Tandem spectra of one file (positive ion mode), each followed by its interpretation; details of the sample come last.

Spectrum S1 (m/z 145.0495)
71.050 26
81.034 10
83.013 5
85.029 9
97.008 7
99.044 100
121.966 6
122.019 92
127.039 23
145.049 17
The ion is C6H9O4+. Confidence 1.00. Retention 0.1 min.
Annotated peaks: 71.050: C4H7O+ | 81.034: C5H5O+ | 83.013: C4H3O2+ | 85.029: C4H5O2+ | 99.044: C5H7O2+ | 127.039: C6H7O3+ | 145.049: C6H9O4+ precursor

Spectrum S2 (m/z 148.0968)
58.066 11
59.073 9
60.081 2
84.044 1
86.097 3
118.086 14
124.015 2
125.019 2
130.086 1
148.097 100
The ion is C6H14NO3+. Confidence 1.00. Retention 0.3 min.
Annotated peaks: 58.066: C3H8N+ | 60.081: C3H10N+ | 84.044: C4H6NO+ | 86.097: C5H12N+ | 118.086: C5H12NO2+ | 130.086: C6H12NO2+ | 148.097: C6H14NO3+ precursor

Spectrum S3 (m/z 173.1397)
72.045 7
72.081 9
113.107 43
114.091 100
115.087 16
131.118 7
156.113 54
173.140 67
[M+H]+ of Acetylagmatine (C7H16N4O); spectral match. CC(=O)NCCCCN=C(N)N. Retention 0.4 min.
Annotated peaks: 113.107: C6H13N2+ | 114.091: C6H12NO+ from *CCCCNC(C)=O | 115.087: C5H11N2O+ | 131.118: C6H15N2O+ | 156.113: C7H14N3O+

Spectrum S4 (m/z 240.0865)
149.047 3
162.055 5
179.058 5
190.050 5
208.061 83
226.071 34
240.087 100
Best ion formula, uncertain: C11H14NO5+. Confidence 0.83. Retention 0.5 min.
Possible structures for C11H13NO5 [M+H]+ (probability): COC(=O)C1=CNC(=O)C2C1CC1OC12CO (in silico) 6% | dimethyl 6-ethyl-5-hydroxypyridine-3,4-dicarboxylate, CCc1ncc(C(=O)OC)c(C(=O)OC)c1O 6% | none of these 88%
Annotated peaks: 162.055: C9H8NO2+ | 190.050: C10H8NO3+ | 208.061: C10H10NO4+ | 226.071: C10H12NO5+ | 240.087: C11H14NO5+ precursor

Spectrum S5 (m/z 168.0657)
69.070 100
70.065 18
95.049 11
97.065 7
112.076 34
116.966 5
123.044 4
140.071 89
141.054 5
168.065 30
The ion is C8H10NO3+. Confidence 0.99. Retention 0.7 min.
Annotated peaks: 69.070: C5H9+ | 70.065: C4H8N+ | 95.049: C6H7O+ | 97.065: C6H9O+ | 112.076: C6H10NO+ | 140.071: C7H10NO2+ | 141.054: C7H9O3+ | 168.065: C8H10NO3+ precursor

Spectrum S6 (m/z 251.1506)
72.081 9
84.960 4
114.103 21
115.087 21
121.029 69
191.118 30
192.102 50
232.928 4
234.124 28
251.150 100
Ion C12H19N4O2+, likely [M+H]+ of C12H18N4O2; structure open. Confidence 0.98. Retention 0.8 min.
Possible structures for C12H18N4O2 [M+H]+ (probability): N-[4-(diaminomethylideneamino)butyl]-4-hydroxybenzamide, NC(N)=NCCCCNC(=O)c1ccc(O)cc1 21% | none of these 79%
Annotated peaks: 72.081: C4H10N+ | 114.103: C5H12N3+ | 115.087: C5H11N2O+ | 121.029: C7H5O2+ | 191.118: C11H15N2O+ | 192.102: C11H14NO2+ | 234.124: C12H16N3O2+ | 251.150: C12H19N4O2+ precursor

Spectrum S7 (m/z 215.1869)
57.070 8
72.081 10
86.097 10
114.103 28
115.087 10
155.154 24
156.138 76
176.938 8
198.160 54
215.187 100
Ion C10H23N4O+, likely [M+H]+ of C10H22N4O; structure open. Confidence 0.98. Retention 1.0 min.
Possible structures for C10H22N4O [M+H]+ (probability): CC(C)CC(=O)NCCCCNC(=N)N (in silico) 10% | N-[4-(diaminomethylideneamino)butyl]pentanamide, CCCCC(=O)NCCCCNC(=N)N (in silico) 3% | none of these 87%
Annotated peaks: 57.070: C4H9+ | 72.081: C4H10N+ | 86.097: C5H12N+ | 114.103: C5H12N3+ | 115.087: C5H11N2O+ | 155.154: C9H19N2+ | 156.138: C9H18NO+ | 198.160: C10H20N3O+ | 215.187: C10H23N4O+ precursor

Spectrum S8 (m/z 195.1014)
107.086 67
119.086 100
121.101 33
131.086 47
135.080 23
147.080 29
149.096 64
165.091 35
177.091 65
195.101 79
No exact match. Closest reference: Terrecyclic Acid, C=C1C(=O)CC2C3CCC(C(=O)O)C12CC3(C)C ([M+H]+ 249.1485), shifted by -54.0470 (-C4H6). That gives C11H14O3 ([M+H]+). The formula is firmer than the structure. Retention 1.1 min.
Annotated peaks: 107.086: C8H11+ | 119.086: C9H11+ | 135.080: C9H11O+ | 147.080: C10H11O+ | 149.096: C10H13O+ | 165.091: C10H13O2+ | 177.091: C11H13O2+ | 195.101: C11H15O3+ precursor

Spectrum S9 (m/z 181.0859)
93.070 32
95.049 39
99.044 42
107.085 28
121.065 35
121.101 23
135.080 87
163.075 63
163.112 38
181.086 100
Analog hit: Hydroxyphenyllactic acid | O=C(O)C(O)Cc1ccc(O)cc1 | [M+H]+ | delta -1.9793 | +CH2 -O. That gives C10H12O3 ([M+H]+). The link is tentative. Retention 1.2 min.
Annotated peaks: 93.070: C7H9+ | 95.049: C6H7O+ | 107.085: C8H11+ | 121.065: C8H9O+ | 135.080: C9H11O+ | 163.075: C10H11O2+ | 181.086: C10H13O3+ precursor

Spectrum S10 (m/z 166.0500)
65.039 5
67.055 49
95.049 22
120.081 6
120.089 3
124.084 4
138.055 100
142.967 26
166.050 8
The ion is C8H8NO3+. Confidence 0.99. Retention 1.3 min.
Annotated peaks: 65.039: C5H5+ | 67.055: C5H7+ | 95.049: C6H7O+ | 138.055: C7H8NO2+ | 166.050: C8H8NO3+ precursor

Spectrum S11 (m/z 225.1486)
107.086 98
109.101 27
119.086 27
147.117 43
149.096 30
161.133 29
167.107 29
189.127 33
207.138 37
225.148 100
Level 3: related to the [M+H]+ ion of 7-methylidene-10-oxo-4-propan-2-ylundec-5-enoic acid, C=C(C=CC(CCC(=O)O)C(C)C)CCC(C)=O, with -C2H4 (-28.0313 Da). Formula C13H20O3, [M+H]+. Treat the relationship as a lead only. Retention 1.4 min.
Annotated peaks: 107.086: C8H11+ | 109.101: C8H13+ | 119.086: C9H11+ | 149.096: C10H13O+ | 167.107: C10H15O2+ | 189.127: C13H17O+ | 207.138: C13H19O2+ | 225.148: C13H21O3+ precursor

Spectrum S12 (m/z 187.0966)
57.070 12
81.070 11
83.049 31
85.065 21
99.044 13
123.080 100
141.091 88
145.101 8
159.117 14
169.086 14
Ion C9H15O4+, likely [M+H]+ of C9H14O4; structure open. Confidence 0.94. Retention 1.5 min.
Annotated peaks: 57.070: C4H9+ | 81.070: C6H9+ | 83.049: C5H7O+ | 85.065: C5H9O+ | 99.044: C5H7O2+ | 123.080: C8H11O+ | 141.091: C8H13O2+ | 169.086: C9H13O3+

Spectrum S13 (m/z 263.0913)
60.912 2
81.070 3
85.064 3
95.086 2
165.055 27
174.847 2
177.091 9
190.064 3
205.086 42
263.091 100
The ion is C14H15O5+. Confidence 0.99. Retention 1.7 min.
Annotated peaks: 81.070: C6H9+ | 85.064: C5H9O+ | 95.086: C7H11+ | 165.055: C9H9O3+ | 177.091: C11H13O2+ | 205.086: C12H13O3+ | 263.091: C14H15O5+ precursor

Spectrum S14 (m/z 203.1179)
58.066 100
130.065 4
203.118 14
The ion is C12H15N2O+. Confidence 0.94. Retention 1.8 min.
Annotated peaks: 58.066: C3H8N+ | 203.118: C12H15N2O+ precursor

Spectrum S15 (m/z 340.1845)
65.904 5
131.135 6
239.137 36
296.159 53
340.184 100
The ion is C14H27N3NaO5+. Confidence 0.94. Retention 1.8 min.
Annotated peaks: 239.137: C10H20N2NaO3+ | 296.159: C12H23N3NaO4+ | 340.184: C14H27N3NaO5+ precursor

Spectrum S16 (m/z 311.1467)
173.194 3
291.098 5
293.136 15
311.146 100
The ion is C14H24NaO6+. Confidence 0.92. Retention 1.8 min.
Annotated peaks: 293.136: C14H22NaO5+ | 311.146: C14H24NaO6+ precursor

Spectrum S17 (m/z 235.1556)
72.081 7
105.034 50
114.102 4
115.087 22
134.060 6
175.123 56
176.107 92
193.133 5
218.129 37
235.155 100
The ion is C12H19N4O+. Likely class: Benzene and substituted derivatives. Confidence 1.00. Retention 1.9 min.
Annotated peaks: 72.081: C4H10N+ | 105.034: C7H5O+ | 114.102: C5H12N3+ | 115.087: C5H11N2O+ | 134.060: C8H8NO+ | 175.123: C11H15N2+ | 176.107: C11H14NO+ | 193.133: C11H17N2O+ | 218.129: C12H16N3O+ | 235.155: C12H19N4O+ precursor

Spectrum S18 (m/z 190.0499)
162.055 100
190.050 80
Ion C10H8NO3+, likely [M+H]+ of C10H7NO3; structure open. Confidence 0.92. Retention 2.1 min.
Possible structures for C10H7NO3 [M+H]+ (probability): Kynurenic acid, O=C(O)c1cc(=O)c2ccccc2[nH]1 41% | (8-hydroxyquinolin-2-yl) formate, O=COc1ccc2cccc(O)c2n1 8% | none of these 51%
Annotated peaks: 162.055: C9H8NO2+ | 190.050: C10H8NO3+ precursor

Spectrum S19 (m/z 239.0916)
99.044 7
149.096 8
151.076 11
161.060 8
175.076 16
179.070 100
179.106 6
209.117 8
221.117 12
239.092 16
Ion C12H15O5+, likely [M+H]+ of C12H14O5; structure open. Confidence 0.73. Retention 2.3 min.
Annotated peaks: 99.044: C5H7O2+ | 149.096: C10H13O+ | 151.076: C9H11O2+ | 161.060: C10H9O2+ | 175.076: C11H11O2+ | 179.070: C10H11O3+ | 239.092: C12H15O5+ precursor

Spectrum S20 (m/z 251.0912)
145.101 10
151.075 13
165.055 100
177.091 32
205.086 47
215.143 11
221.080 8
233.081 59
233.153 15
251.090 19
Best ion formula, uncertain: C13H15O5+. This ion alone may not settle the call. Confidence 0.87. Retention 2.5 min.
Annotated peaks: 151.075: C9H11O2+ | 165.055: C9H9O3+ | 177.091: C11H13O2+ | 205.086: C12H13O3+ | 233.081: C13H13O4+ | 251.090: C13H15O5+ precursor

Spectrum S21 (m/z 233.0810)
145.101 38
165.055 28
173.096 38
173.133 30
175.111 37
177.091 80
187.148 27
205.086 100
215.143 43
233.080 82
The ion is C13H13O4+. Confidence 0.93. Retention 2.5 min.
Annotated peaks: 165.055: C9H9O3+ | 177.091: C11H13O2+ | 205.086: C12H13O3+ | 233.080: C13H13O4+ precursor

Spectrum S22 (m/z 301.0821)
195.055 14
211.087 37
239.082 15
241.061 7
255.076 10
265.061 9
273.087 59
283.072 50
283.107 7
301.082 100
Ion C15H13N2O5+, likely [M+H]+ of C15H12N2O5; structure open. Likely class: Harmala alkaloids. Confidence 0.98. Retention 2.6 min.
Possible structures for C15H12N2O5 [M+H]+ (probability): O=C(O)CC(O)c1nc(C(=O)O)cc2c1[nH]c1ccccc12 (in silico) 19% | O=C(O)c1cc2c([nH]c3ccccc32)c(CC(O)C(=O)O)n1 (in silico) 3% | none of these 78%
Annotated peaks: 195.055: C12H7N2O+ | 211.087: C13H11N2O+ | 239.082: C14H11N2O2+ | 241.061: C13H9N2O3+ | 255.076: C14H11N2O3+ | 265.061: C15H9N2O3+ | 273.087: C14H13N2O4+ | 283.072: C15H11N2O4+ | 301.082: C15H13N2O5+ precursor

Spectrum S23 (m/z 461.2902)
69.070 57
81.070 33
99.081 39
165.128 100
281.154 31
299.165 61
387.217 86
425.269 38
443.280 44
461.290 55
The ion is C27H41O6+. Confidence 1.00. Retention 2.7 min.
Annotated peaks: 69.070: C5H9+ | 81.070: C6H9+ | 99.081: C6H11O+ | 165.128: C11H17O+ | 299.165: C19H23O3+ | 387.217: C23H31O5+ | 425.269: C27H37O4+ | 443.280: C27H39O5+ | 461.290: C27H41O6+ precursor

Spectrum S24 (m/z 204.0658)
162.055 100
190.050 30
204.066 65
Ion C11H10NO3+, likely [M+H]+ of C11H9NO3; structure open. Likely class: Quinolines and derivatives. Confidence 0.98. Retention 2.7 min.
Possible structures for C11H9NO3 [M+H]+ (probability): methyl 4-oxo-1H-quinoline-2-carboxylate, COC(=O)c1cc(=O)c2ccccc2[nH]1 25% | none of these 75%
Annotated peaks: 162.055: C9H8NO2+ | 190.050: C10H8NO3+ | 204.066: C11H10NO3+ precursor

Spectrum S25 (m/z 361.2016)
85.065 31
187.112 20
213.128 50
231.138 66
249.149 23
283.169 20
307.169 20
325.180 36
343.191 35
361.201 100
The ion is C21H29O5+. Confidence 0.99. Retention 2.7 min.
Annotated peaks: 85.065: C5H9O+ | 187.112: C13H15O+ | 213.128: C15H17O+ | 231.138: C15H19O2+ | 249.149: C15H21O3+ | 283.169: C19H23O2+ | 307.169: C21H23O2+ | 325.180: C21H25O3+ | 343.191: C21H27O4+ | 361.201: C21H29O5+ precursor

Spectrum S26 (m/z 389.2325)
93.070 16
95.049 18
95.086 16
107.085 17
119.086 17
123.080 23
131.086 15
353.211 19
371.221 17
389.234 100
The ion is C23H33O5+. Confidence 1.00. Retention 2.8 min.
Annotated peaks: 93.070: C7H9+ | 95.049: C6H7O+ | 95.086: C7H11+ | 107.085: C8H11+ | 119.086: C9H11+ | 123.080: C8H11O+ | 353.211: C23H29O3+ | 371.221: C23H31O4+ | 389.234: C23H33O5+ precursor

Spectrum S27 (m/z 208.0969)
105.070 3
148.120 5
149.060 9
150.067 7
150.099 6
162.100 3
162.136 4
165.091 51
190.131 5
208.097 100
The ion is C11H14NO3+. Confidence 0.99. Retention 2.8 min.
Annotated peaks: 105.070: C8H9+ | 149.060: C9H9O2+ | 150.067: C9H10O2+• | 165.091: C10H13O2+ | 208.097: C11H14NO3+ precursor

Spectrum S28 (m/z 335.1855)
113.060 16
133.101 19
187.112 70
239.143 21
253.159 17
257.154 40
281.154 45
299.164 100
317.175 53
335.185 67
Ion C19H27O5+, likely [M+H]+ of C19H26O5; structure open. Confidence 0.82. Retention 2.9 min.
Possible structures for C19H26O5 [M+H]+ (probability): Rubrosterone, CC12CC(O)C(O)CC1C(=O)C=C1C2CCC2(C)C(=O)CCC12O 45% | CC12CCC3C(CC(O)C4(O)CC=CC(=O)C34C)C1(O)CCC2=O 4% | none of these 51%
Annotated peaks: 113.060: C6H9O2+ | 187.112: C13H15O+ | 239.143: C17H19O+ | 253.159: C18H21O+ | 257.154: C17H21O2+ | 281.154: C19H21O2+ | 299.164: C19H23O3+ | 317.175: C19H25O4+ | 335.185: C19H27O5+ precursor

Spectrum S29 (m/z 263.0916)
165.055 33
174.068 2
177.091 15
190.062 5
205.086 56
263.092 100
The ion is C14H15O5+. Confidence 0.99. Retention 2.9 min.
Possible structures for C14H14O5 [M+H]+ (probability): 6-(3,4-dimethoxyphenyl)-4-methoxypyran-2-one, COc1cc(-c2ccc(OC)c(OC)c2)oc(=O)c1 13% | 6-(3,4-dimethoxyphenyl)-4-hydroxy-3-methylpyran-2-one, COc1ccc(-c2cc(O)c(C)c(=O)o2)cc1OC 5% | none of these 82%
Annotated peaks: 165.055: C9H9O3+ | 177.091: C11H13O2+ | 205.086: C12H13O3+ | 263.092: C14H15O5+ precursor

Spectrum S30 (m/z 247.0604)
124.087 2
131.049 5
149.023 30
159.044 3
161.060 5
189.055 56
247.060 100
Ion C13H11O5+, likely [M+H]+ of C13H10O5; structure open. Likely class: Benzodioxoles. Confidence 0.93. Retention 3.0 min.
Possible structures for C13H10O5 [M+H]+ (probability): COc1cc(-c2ccc3c(c2)OCO3)oc(=O)c1 11% | 6-(1,3-benzodioxol-4-yl)-4-methoxypyran-2-one, COc1cc(-c2cccc3c2OCO3)oc(=O)c1 3% | Cc1cc(=O)c(O)c(-c2ccc3c(c2)OCO3)o1 (in silico) 3% | none of these 83%
Annotated peaks: 131.049: C9H7O+ | 149.023: C8H5O3+ | 159.044: C10H7O2+ | 161.060: C10H9O2+ | 189.055: C11H9O3+ | 247.060: C13H11O5+ precursor

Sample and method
Source given for the study: environmental samples
Acquired on: Q Exactive
Study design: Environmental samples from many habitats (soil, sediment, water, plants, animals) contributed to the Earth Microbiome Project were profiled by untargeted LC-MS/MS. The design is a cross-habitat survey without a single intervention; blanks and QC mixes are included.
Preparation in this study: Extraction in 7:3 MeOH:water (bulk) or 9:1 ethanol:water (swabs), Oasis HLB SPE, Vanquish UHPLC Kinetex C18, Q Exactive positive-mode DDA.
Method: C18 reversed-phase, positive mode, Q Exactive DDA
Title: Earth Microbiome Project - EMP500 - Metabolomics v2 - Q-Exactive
